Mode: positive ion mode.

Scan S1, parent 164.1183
DOMINANT, >50%: 164.1183 [C9H14N3+ (precursor)] | INTERMEDIATE, 10-50%: 82.0657 [C5H8N+ (C4H6N2 lost)], 123.0919 [C7H11N2+ (C2H3N lost)] | MINOR, <10%: 54.0346, 55.0548 [C4H7+ (C5H7N3 lost)]
Identity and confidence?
Ion formula C9H14N3+; adduct and structure open. Elutes at 11 s.

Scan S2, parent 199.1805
DOMINANT, >50%: 74.0971 [C4H12N+ (C7H11NO lost)] | INTERMEDIATE, 10-50%: 100.0761 [C5H10NO+ (C6H13N lost)], 199.1803 [C11H23N2O+ (precursor)] | MINOR, <10%: 55.0549, 69.0705, 72.0451 [C3H6NO+ (C8H17N lost)], 83.0861 [C6H11+ (C5H12N2O lost)], 117.1025
Annotation?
C11H23N2O+; most likely C11H22N2O as [M+H]+. No structure assigned. Class: Organic carbonic acids and derivatives. Elutes at 12 s.
Chance of each structure for C11H22N2O [M+H]+: 0.20 3-cyclohexyl-1,1-diethylurea, CCN(CC)C(=O)NC1CCCCC1; 0.80 other

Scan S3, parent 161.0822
DOMINANT, >50%: 68.0501 [C4H6N+ (C4H3N3 lost)], 93.0451 [C5H5N2+ (C3H4N2 lost)], 120.0559 [C6H6N3+ (C2H3N lost)], 133.0650, 161.0820 [C8H9N4+ (precursor)] | INTERMEDIATE, 10-50%: 79.0296 [C4H3N2+ (C4H6N2 lost)], 95.0607 [C5H7N2+ (C3H2N2 lost)], 96.0448, 121.0638 [C6H7N3+•], 134.0711
Identity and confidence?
Ion formula C8H9N4+; adduct and structure open. Elutes at 7 s.

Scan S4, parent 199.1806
DOMINANT, >50%: 74.0970 [C4H12N+ (C7H11NO lost)] | INTERMEDIATE, 10-50%: 100.0762 [C5H10NO+ (C6H13N lost)], 199.1806 [C11H23N2O+ (precursor)] | MINOR, <10%: 55.0549 [C4H7+ (C7H16N2O lost)], 69.0705 [C5H9+ (C6H14N2O lost)], 72.0450 [C3H6NO+ (C8H17N lost)], 83.0861 [C6H11+ (C5H12N2O lost)]
Best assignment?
C11H23N2O+; most likely C11H22N2O as [M+H]+. No structure assigned. Class: Organic carbonic acids and derivatives. Elutes at 7 s.
Chance of each structure for C11H22N2O [M+H]+: 0.20 3-cyclohexyl-1,1-diethylurea, CCN(CC)C(=O)NC1CCCCC1; 0.80 other

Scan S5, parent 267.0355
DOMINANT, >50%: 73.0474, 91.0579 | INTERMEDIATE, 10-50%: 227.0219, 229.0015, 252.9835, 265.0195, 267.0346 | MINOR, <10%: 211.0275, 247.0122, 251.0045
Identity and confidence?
Unassigned. Elutes at 9 s.

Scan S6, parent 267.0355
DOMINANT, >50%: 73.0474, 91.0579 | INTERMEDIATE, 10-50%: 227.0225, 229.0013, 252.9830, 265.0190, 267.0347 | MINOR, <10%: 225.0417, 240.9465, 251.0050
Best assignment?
Unassigned. Elutes at 14 s.

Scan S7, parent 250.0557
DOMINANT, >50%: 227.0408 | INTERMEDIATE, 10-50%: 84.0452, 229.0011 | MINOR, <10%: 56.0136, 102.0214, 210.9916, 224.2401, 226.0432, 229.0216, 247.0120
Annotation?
Unknown. Elutes at 7 s.

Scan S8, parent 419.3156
DOMINANT, >50%: 71.0862 [C5H11+], 149.0234 [C8H5O3+] | INTERMEDIATE, 10-50%: 57.0706 [C4H9+], 85.1017 [C6H13+] | MINOR, <10%: 70.8885, 116.8994, 143.1460, 224.1138
Which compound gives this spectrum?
Ion C26H43O4+; neutral C26H42O4, RDBE 6; structure open. Elutes at 16 s.

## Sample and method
Species: Trichormus variabilis ATCC 29413
Mass spectrometer: Q Exactive HF
Study design: A panel of cyanobacterial strains was grown and sampled as culture supernatant (solid-phase extracted) and as cell pellet extract for non-targeted LC-MS/MS metabolomics. The study supports a native metabolomics screen for chymotrypsin-binding protease inhibitors. Blanks, a medium control and a QC are included.
Method: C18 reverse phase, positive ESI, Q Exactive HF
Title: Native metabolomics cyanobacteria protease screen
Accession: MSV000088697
